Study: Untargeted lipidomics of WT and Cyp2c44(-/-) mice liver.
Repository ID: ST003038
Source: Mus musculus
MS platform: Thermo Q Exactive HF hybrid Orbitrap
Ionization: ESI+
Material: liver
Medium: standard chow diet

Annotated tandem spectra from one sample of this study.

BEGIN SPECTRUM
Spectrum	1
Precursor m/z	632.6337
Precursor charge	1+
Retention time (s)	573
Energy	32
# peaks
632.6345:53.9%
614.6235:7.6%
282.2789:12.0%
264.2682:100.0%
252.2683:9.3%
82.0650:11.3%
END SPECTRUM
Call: Ion formula C42H82NO2+; adduct and structure open. (p = 1.00).
Peaks:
632.6345 C42H82NO2+ (precursor)
614.6235 C42H80NO+ (H2O lost)
282.2789 C18H36NO+
264.2682 C18H34N+
252.2683 C17H34N+
82.0650 C5H8N+

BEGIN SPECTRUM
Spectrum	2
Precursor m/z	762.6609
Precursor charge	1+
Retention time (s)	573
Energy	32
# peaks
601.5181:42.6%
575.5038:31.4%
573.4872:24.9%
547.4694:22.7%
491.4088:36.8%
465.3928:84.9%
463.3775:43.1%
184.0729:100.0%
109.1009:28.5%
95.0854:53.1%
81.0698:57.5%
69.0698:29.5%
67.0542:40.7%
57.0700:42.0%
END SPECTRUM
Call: Level 4: C47H88NO6+.
Peaks:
601.5181 C39H69O4+
575.5038 C37H67O4+
573.4872 C37H65O4+
547.4694 C35H63O4+
491.4088 C31H55O4+
465.3928 C29H53O4+
463.3775 C29H51O4+
184.0729 C9H12O4+•
109.1009 C8H13+
95.0854 C7H11+
81.0698 C6H9+
69.0698 C5H9+
67.0542 C5H7+
57.0700 C4H9+

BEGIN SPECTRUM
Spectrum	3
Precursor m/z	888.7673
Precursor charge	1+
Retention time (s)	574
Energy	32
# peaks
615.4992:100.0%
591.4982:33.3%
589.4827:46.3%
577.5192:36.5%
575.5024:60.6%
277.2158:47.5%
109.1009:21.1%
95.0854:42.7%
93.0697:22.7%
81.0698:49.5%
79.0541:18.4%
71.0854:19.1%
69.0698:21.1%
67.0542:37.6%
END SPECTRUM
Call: Ion formula C55H102NO7+; adduct and structure open. (p = 1.00).
Peaks:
615.4992 C39H67O5+
591.4982 C37H67O5+
589.4827 C37H65O5+
577.5192 C37H69O4+
575.5024 C37H67O4+
277.2158 C18H29O2+
109.1009 C8H13+
95.0854 C7H11+
93.0697 C7H9+
81.0698 C6H9+
79.0541 C6H7+
71.0854 C5H11+
69.0698 C5H9+
67.0542 C5H7+

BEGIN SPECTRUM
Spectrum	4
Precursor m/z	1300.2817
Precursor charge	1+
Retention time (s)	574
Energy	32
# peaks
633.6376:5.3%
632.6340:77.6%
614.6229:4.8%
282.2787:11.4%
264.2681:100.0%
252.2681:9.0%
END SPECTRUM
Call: Ion formula C84H167N2O6+; adduct and structure open. Class: Sphingolipids. (p = 0.96).
Peaks:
282.2787 C18H36NO+
264.2681 C18H34N+
252.2681 C17H34N+

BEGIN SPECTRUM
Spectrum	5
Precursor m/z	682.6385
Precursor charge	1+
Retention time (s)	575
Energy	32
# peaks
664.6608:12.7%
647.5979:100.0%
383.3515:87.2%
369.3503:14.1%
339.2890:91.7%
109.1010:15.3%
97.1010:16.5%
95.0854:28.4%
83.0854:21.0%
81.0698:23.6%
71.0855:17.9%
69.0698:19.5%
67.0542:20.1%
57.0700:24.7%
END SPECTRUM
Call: Ion formula C42H84NO5+; adduct and structure open. (p = 1.00).
Peaks:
647.5979 C42H79O4+ (H2O + NH3 lost)
383.3515 C24H47O3+
369.3503 C27H45+
339.2890 C21H39O3+
109.1010 C8H13+
97.1010 C7H13+
95.0854 C7H11+
83.0854 C6H11+
81.0698 C6H9+
71.0855 C5H11+
69.0698 C5H9+
67.0542 C5H7+
57.0700 C4H9+

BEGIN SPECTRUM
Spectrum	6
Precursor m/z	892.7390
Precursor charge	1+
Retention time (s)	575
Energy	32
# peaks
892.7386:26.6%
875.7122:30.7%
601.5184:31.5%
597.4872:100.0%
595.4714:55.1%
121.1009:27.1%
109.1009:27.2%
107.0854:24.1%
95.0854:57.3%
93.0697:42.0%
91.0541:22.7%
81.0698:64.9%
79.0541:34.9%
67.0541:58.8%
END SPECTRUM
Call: Level 3: TG 54:8 | C57H94O6 | [M+NH4]+.
Peaks:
892.7386 C57H98NO6+ (precursor)
875.7122 C57H95O6+ (NH3 lost)
601.5184 C39H69O4+
597.4872 C39H65O4+
595.4714 C39H63O4+
109.1009 C8H13+
107.0854 C8H11+
95.0854 C7H11+
93.0697 C7H9+
91.0541 C7H7+
81.0698 C6H9+
79.0541 C6H7+
67.0541 C5H7+

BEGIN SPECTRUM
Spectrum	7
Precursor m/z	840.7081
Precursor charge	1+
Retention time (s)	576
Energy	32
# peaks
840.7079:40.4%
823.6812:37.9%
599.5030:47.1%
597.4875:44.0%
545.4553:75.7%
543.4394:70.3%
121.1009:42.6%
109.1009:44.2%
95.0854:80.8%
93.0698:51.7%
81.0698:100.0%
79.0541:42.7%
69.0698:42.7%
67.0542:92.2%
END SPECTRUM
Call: triacylglycerol; TG 50:6; C53H90O6; [M+NH4]+.
Peaks:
840.7079 C53H94NO6+ (precursor)
823.6812 C53H91O6+ (NH3 lost)
599.5030 C39H67O4+
597.4875 C39H65O4+
545.4553 C35H61O4+
543.4394 C35H59O4+
109.1009 C8H13+
95.0854 C7H11+
93.0698 C7H9+
81.0698 C6H9+
79.0541 C6H7+
69.0698 C5H9+
67.0542 C5H7+

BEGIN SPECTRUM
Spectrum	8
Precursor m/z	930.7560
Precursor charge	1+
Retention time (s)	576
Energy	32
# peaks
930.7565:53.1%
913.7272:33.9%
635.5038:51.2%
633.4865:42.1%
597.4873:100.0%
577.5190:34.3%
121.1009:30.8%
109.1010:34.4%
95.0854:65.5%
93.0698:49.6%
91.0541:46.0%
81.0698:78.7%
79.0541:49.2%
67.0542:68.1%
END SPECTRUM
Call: [M+NH4]+ of TG 57:10, C60H96O6 (rule-based lipid annotation). Only the total of carbons and double bonds is known.
Peaks:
930.7565 C60H100NO6+ (precursor)
913.7272 C60H97O6+ (NH3 lost)
635.5038 C42H67O4+
633.4865 C42H65O4+
597.4873 C39H65O4+
577.5190 C37H69O4+
109.1010 C8H13+
95.0854 C7H11+
93.0698 C7H9+
91.0541 C7H7+
81.0698 C6H9+
79.0541 C6H7+
67.0542 C5H7+

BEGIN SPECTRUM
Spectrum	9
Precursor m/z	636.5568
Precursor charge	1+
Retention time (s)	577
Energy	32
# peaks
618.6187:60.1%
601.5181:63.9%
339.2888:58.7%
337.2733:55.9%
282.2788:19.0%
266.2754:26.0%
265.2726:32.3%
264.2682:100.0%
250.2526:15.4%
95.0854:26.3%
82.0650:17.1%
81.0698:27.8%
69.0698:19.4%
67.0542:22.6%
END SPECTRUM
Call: Ion formula C39H74NO5+; adduct and structure open. Class: Glycerolipids. (p = 0.99).
Peaks:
601.5181 C39H69O4+ (H2O + NH3 lost)
339.2888 C21H39O3+
337.2733 C21H37O3+
282.2788 C18H36NO+
264.2682 C18H34N+
250.2526 C17H32N+
95.0854 C7H11+
81.0698 C6H9+
69.0698 C5H9+
67.0542 C5H7+

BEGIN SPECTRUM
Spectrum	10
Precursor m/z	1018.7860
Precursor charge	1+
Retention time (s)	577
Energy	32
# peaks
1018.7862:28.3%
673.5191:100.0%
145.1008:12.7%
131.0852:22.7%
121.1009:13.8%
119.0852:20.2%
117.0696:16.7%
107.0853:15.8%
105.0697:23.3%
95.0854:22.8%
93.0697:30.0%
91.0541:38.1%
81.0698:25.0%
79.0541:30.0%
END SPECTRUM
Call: C67H104NO6+; most likely C67H100O6 as [M+NH4]+. No structure assigned. (p = 0.97).
Peaks:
1018.7862 C67H104NO6+ (precursor)
673.5191 C45H69O4+
145.1008 C11H13+
131.0852 C10H11+
119.0852 C9H11+
117.0696 C9H9+
107.0853 C8H11+
105.0697 C8H9+
95.0854 C7H11+
93.0697 C7H9+
91.0541 C7H7+
81.0698 C6H9+
79.0541 C6H7+

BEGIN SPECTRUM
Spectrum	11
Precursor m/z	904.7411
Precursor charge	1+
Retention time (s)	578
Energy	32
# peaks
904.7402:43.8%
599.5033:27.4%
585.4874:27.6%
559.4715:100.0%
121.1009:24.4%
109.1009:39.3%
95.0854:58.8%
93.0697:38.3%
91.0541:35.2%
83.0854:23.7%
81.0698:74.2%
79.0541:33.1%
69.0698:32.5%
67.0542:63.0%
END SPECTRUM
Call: Level 3: TG 55:9 | C58H94O6 | [M+NH4]+.
Peaks:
904.7402 C58H98NO6+ (precursor)
599.5033 C39H67O4+
585.4874 C38H65O4+
559.4715 C36H63O4+
109.1009 C8H13+
95.0854 C7H11+
93.0697 C7H9+
91.0541 C7H7+
83.0854 C6H11+
81.0698 C6H9+
79.0541 C6H7+
69.0698 C5H9+
67.0542 C5H7+

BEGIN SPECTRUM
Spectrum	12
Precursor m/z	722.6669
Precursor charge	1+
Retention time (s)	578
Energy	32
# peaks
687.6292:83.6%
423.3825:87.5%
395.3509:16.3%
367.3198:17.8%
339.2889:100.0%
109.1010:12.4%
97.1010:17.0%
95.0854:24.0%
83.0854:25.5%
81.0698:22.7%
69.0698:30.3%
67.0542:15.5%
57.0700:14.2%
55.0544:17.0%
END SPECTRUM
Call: DG 18:1_24:1, C45H84O5, [M+NH4]+; diacylglycerol by its class-specific fragments. Chain lengths come from the fragments; sn-positions and double-bond positions are open.
Peaks:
687.6292 C45H83O4+ (H2O + NH3 lost)
423.3825 C27H51O3+
395.3509 C25H47O3+
367.3198 C23H43O3+
339.2889 C21H39O3+
109.1010 C8H13+
97.1010 C7H13+
95.0854 C7H11+
83.0854 C6H11+
81.0698 C6H9+
69.0698 C5H9+
67.0542 C5H7+
57.0700 C4H9+
55.0544 C4H7+

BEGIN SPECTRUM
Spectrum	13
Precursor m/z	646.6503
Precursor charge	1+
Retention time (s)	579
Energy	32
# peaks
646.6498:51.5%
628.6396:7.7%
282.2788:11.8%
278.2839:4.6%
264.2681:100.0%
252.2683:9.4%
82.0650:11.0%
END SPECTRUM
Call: Ion formula C43H84NO2+; adduct and structure open. (p = 0.98).
Peaks:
646.6498 C43H84NO2+ (precursor)
628.6396 C43H82NO+ (H2O lost)
282.2788 C18H36NO+
278.2839 C19H36N+
264.2681 C18H34N+
252.2683 C17H34N+
82.0650 C5H8N+

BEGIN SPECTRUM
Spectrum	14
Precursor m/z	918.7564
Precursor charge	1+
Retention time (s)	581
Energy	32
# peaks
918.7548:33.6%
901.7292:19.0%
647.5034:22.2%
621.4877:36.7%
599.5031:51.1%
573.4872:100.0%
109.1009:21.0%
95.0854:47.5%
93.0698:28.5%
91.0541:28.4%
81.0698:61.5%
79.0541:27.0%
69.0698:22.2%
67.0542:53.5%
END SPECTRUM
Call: Lipid: TG 56:9 (C59H96O6, [M+NH4]+).
Peaks:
918.7548 C59H100NO6+ (precursor)
901.7292 C59H97O6+ (NH3 lost)
647.5034 C43H67O4+
621.4877 C41H65O4+
599.5031 C39H67O4+
573.4872 C37H65O4+
109.1009 C8H13+
95.0854 C7H11+
93.0698 C7H9+
91.0541 C7H7+
81.0698 C6H9+
79.0541 C6H7+
69.0698 C5H9+
67.0542 C5H7+

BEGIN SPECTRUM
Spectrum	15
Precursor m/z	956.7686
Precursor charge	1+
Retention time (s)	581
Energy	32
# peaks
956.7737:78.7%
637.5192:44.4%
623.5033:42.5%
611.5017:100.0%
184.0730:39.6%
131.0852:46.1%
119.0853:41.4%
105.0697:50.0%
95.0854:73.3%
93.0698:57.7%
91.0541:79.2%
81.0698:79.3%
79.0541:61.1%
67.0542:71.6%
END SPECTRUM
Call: [M+NH4]+ of TG 59:11, C62H98O6 (rule-based lipid annotation).
Peaks:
956.7737 C62H102NO6+ (precursor)
637.5192 C42H69O4+
623.5033 C41H67O4+
611.5017 C40H67O4+
131.0852 C10H11+
119.0853 C9H11+
105.0697 C8H9+
95.0854 C7H11+
93.0698 C7H9+
91.0541 C7H7+
81.0698 C6H9+
79.0541 C6H7+
67.0542 C5H7+

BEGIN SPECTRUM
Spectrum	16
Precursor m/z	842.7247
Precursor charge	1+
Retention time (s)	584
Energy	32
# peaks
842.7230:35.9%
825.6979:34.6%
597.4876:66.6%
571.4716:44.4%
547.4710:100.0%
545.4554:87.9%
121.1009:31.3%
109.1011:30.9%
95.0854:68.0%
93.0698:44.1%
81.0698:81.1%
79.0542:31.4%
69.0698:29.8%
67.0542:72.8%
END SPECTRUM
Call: triacylglycerol; TG 50:5; C53H92O6; [M+NH4]+.
Peaks:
842.7230 C53H96NO6+ (precursor)
825.6979 C53H93O6+ (NH3 lost)
597.4876 C39H65O4+
571.4716 C37H63O4+
547.4710 C35H63O4+
545.4554 C35H61O4+
109.1011 C8H13+
95.0854 C7H11+
93.0698 C7H9+
81.0698 C6H9+
79.0542 C6H7+
69.0698 C5H9+
67.0542 C5H7+

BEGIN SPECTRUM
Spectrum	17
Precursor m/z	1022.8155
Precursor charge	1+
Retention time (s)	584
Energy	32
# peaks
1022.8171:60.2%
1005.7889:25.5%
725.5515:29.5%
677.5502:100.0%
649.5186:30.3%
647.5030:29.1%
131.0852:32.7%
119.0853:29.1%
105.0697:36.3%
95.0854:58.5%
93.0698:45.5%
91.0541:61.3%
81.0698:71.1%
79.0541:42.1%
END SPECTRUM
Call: Tentative composition C67H108NO6+.
Peaks:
1022.8171 C67H108NO6+ (precursor)
1005.7889 C67H105O6+ (NH3 lost)
725.5515 C49H73O4+
677.5502 C45H73O4+
649.5186 C43H69O4+
647.5030 C43H67O4+
131.0852 C10H11+
119.0853 C9H11+
105.0697 C8H9+
95.0854 C7H11+
93.0698 C7H9+
91.0541 C7H7+
81.0698 C6H9+
79.0541 C6H7+

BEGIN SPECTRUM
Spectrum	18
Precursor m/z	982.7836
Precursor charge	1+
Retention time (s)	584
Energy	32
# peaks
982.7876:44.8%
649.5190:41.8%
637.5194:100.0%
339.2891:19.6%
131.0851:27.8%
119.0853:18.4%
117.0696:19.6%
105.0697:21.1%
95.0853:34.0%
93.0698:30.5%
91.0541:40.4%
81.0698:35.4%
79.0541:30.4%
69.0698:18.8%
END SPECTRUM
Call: Lipid: TG 61:12 (C64H100O6, [M+NH4]+).
Peaks:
982.7876 C64H104NO6+ (precursor)
649.5190 C43H69O4+
637.5194 C42H69O4+
339.2891 C21H39O3+
131.0851 C10H11+
119.0853 C9H11+
117.0696 C9H9+
105.0697 C8H9+
95.0853 C7H11+
93.0698 C7H9+
91.0541 C7H7+
81.0698 C6H9+
79.0541 C6H7+
69.0698 C5H9+

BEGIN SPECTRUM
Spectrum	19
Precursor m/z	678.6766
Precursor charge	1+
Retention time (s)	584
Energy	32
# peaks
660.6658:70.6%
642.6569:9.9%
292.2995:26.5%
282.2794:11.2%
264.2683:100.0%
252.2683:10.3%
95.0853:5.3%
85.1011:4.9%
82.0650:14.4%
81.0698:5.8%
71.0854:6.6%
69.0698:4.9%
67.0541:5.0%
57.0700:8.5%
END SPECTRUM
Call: Level 3: Cer 18:1;O2/26:0 | C44H87NO3 | [M+H]+.
Peaks:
660.6658 C44H86NO2+ (H2O lost)
642.6569 C44H84NO+ (2 H2O lost)
292.2995 C20H38N+
282.2794 C18H36NO+
264.2683 C18H34N+
252.2683 C17H34N+
95.0853 C7H11+
85.1011 C6H13+
82.0650 C5H8N+
81.0698 C6H9+
71.0854 C5H11+
69.0698 C5H9+
67.0541 C5H7+
57.0700 C4H9+

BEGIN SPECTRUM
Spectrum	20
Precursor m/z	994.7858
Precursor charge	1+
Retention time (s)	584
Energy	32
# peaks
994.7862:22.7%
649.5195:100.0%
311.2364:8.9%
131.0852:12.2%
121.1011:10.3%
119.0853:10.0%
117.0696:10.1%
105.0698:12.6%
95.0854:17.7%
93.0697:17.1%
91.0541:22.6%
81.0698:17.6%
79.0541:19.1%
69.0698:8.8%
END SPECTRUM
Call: triacylglycerol; TG 62:13; C65H100O6; [M+NH4]+.
Peaks:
994.7862 C65H104NO6+ (precursor)
649.5195 C43H69O4+
311.2364 C22H31O+
131.0852 C10H11+
119.0853 C9H11+
117.0696 C9H9+
105.0698 C8H9+
95.0854 C7H11+
93.0697 C7H9+
91.0541 C7H7+
81.0698 C6H9+
79.0541 C6H7+
69.0698 C5H9+

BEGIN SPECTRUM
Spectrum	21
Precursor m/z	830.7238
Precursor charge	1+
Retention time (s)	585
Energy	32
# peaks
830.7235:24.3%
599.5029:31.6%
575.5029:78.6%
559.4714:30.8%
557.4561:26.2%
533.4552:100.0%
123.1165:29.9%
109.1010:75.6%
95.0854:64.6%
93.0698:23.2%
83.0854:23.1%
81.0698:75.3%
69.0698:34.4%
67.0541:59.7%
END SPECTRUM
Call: Level 3: TG 49:4 | C52H92O6 | [M+NH4]+.
Peaks:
830.7235 C52H96NO6+ (precursor)
599.5029 C39H67O4+
575.5029 C37H67O4+
559.4714 C36H63O4+
557.4561 C36H61O4+
533.4552 C34H61O4+
109.1010 C8H13+
95.0854 C7H11+
93.0698 C7H9+
83.0854 C6H11+
81.0698 C6H9+
69.0698 C5H9+
67.0541 C5H7+

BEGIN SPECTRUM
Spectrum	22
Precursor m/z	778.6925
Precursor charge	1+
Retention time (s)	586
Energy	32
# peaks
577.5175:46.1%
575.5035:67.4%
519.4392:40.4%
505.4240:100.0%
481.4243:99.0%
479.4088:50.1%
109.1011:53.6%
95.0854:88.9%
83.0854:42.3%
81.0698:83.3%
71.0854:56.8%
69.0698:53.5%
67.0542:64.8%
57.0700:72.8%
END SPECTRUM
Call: Lipid: TG 45:2 (C48H88O6, [M+NH4]+).
Peaks:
577.5175 C37H69O4+
575.5035 C37H67O4+
519.4392 C33H59O4+
505.4240 C32H57O4+
481.4243 C30H57O4+
479.4088 C30H55O4+
109.1011 C8H13+
95.0854 C7H11+
83.0854 C6H11+
81.0698 C6H9+
71.0854 C5H11+
69.0698 C5H9+
67.0542 C5H7+
57.0700 C4H9+

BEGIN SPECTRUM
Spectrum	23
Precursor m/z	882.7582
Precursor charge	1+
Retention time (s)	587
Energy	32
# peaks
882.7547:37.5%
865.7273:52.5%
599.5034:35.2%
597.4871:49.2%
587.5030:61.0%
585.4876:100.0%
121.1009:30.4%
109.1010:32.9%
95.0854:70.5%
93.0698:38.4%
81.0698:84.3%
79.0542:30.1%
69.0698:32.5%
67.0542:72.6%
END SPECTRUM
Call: Level 3: TG 53:6 | C56H96O6 | [M+NH4]+.
Peaks:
882.7547 C56H100NO6+ (precursor)
865.7273 C56H97O6+ (NH3 lost)
599.5034 C39H67O4+
597.4871 C39H65O4+
587.5030 C38H67O4+
585.4876 C38H65O4+
109.1010 C8H13+
95.0854 C7H11+
93.0698 C7H9+
81.0698 C6H9+
79.0542 C6H7+
69.0698 C5H9+
67.0542 C5H7+

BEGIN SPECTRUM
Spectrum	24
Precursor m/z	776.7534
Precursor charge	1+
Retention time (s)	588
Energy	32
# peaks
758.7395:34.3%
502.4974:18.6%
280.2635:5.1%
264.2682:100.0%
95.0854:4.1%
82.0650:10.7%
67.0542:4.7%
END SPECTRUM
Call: C50H98NO4+; most likely C50H97NO4 as [M+H]+. No structure assigned. (p = 0.93).
Ranked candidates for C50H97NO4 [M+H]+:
CCCCCCCCCCCCCC=CC(O)C(COC(=O)CCCCCCCCCCCCCCC)NC(=O)CCCCCCCCCCCCCCC 0.46
CCCCCCCCCCCCCC=CC(O)C(CO)N(C(=O)CCCCCCCCCCCCCCC)C(=O)CCCCCCCCCCCCCCC 0.04
none of these 0.50
Peaks:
758.7395 C50H96NO3+ (H2O lost)
502.4974 C34H64NO+
280.2635 C18H34NO+
264.2682 C18H34N+
95.0854 C7H11+
82.0650 C5H8N+
67.0542 C5H7+

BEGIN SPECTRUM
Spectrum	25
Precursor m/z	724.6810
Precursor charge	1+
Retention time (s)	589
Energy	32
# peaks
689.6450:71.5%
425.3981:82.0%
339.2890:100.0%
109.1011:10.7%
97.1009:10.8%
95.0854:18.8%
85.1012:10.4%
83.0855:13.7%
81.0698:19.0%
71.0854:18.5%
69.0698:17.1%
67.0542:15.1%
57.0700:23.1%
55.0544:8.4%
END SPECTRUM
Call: Level 3: DG 18:1_24:0 | C45H86O5 | [M+NH4]+.
Peaks:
689.6450 C45H85O4+ (H2O + NH3 lost)
425.3981 C27H53O3+
339.2890 C21H39O3+
109.1011 C8H13+
97.1009 C7H13+
95.0854 C7H11+
85.1012 C6H13+
83.0855 C6H11+
81.0698 C6H9+
71.0854 C5H11+
69.0698 C5H9+
67.0542 C5H7+
57.0700 C4H9+
55.0544 C4H7+

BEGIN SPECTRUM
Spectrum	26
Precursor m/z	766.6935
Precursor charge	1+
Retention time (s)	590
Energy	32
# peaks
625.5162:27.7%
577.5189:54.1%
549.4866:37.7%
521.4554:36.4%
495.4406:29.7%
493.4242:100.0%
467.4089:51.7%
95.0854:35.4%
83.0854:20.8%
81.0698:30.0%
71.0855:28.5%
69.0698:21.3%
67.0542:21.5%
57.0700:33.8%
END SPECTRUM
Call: [M+NH4]+ of TG 44:1, C47H88O6 (rule-based lipid annotation).
Peaks:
577.5189 C37H69O4+
549.4866 C35H65O4+
521.4554 C33H61O4+
495.4406 C31H59O4+
493.4242 C31H57O4+
467.4089 C29H55O4+
95.0854 C7H11+
83.0854 C6H11+
81.0698 C6H9+
71.0855 C5H11+
69.0698 C5H9+
67.0542 C5H7+
57.0700 C4H9+

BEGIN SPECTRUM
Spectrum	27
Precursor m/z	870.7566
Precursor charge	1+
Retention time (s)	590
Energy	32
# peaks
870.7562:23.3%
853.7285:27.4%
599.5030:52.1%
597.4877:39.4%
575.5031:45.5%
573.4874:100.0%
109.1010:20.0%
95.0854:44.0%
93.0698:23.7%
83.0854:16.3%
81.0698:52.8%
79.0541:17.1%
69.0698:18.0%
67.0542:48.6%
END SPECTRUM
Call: [M+NH4]+ of TG 52:5, C55H96O6 (rule-based lipid annotation).
Peaks:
870.7562 C55H100NO6+ (precursor)
853.7285 C55H97O6+ (NH3 lost)
599.5030 C39H67O4+
597.4877 C39H65O4+
575.5031 C37H67O4+
573.4874 C37H65O4+
109.1010 C8H13+
95.0854 C7H11+
93.0698 C7H9+
83.0854 C6H11+
81.0698 C6H9+
79.0541 C6H7+
69.0698 C5H9+
67.0542 C5H7+

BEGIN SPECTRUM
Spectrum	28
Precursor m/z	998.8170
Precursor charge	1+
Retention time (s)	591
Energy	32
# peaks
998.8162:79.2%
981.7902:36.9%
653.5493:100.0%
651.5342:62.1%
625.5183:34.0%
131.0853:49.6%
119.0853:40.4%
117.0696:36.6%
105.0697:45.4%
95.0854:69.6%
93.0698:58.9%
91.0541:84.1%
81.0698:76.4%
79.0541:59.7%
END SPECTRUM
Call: Level 3: TG 62:11 | C65H104O6 | [M+NH4]+. Sum composition; the individual chains are not resolved.
Peaks:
998.8162 C65H108NO6+ (precursor)
981.7902 C65H105O6+ (NH3 lost)
653.5493 C43H73O4+
651.5342 C43H71O4+
625.5183 C41H69O4+
131.0853 C10H11+
119.0853 C9H11+
117.0696 C9H9+
105.0697 C8H9+
95.0854 C7H11+
93.0698 C7H9+
91.0541 C7H7+
81.0698 C6H9+
79.0541 C6H7+

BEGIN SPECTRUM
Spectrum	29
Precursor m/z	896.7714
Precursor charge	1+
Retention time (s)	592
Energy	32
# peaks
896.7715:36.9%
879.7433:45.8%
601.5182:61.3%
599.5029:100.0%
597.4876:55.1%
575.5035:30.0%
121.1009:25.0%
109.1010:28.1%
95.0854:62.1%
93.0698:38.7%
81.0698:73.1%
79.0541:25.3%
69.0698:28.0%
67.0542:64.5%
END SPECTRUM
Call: Lipid: TG 54:6 (C57H98O6, [M+NH4]+).
Peaks:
896.7715 C57H102NO6+ (precursor)
879.7433 C57H99O6+ (NH3 lost)
601.5182 C39H69O4+
599.5029 C39H67O4+
597.4876 C39H65O4+
575.5035 C37H67O4+
109.1010 C8H13+
95.0854 C7H11+
93.0698 C7H9+
81.0698 C6H9+
79.0541 C6H7+
69.0698 C5H9+
67.0542 C5H7+

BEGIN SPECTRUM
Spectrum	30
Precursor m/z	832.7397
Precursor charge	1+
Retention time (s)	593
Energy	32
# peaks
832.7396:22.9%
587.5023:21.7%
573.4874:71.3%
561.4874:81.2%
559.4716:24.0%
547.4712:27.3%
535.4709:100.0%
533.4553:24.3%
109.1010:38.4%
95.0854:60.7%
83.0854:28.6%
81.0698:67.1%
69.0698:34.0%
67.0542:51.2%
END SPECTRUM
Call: [M+NH4]+ of TG 49:3, C52H94O6 (rule-based lipid annotation).
Peaks:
832.7396 C52H98NO6+ (precursor)
587.5023 C38H67O4+
573.4874 C37H65O4+
561.4874 C36H65O4+
559.4716 C36H63O4+
547.4712 C35H63O4+
535.4709 C34H63O4+
533.4553 C34H61O4+
109.1010 C8H13+
95.0854 C7H11+
83.0854 C6H11+
81.0698 C6H9+
69.0698 C5H9+
67.0542 C5H7+
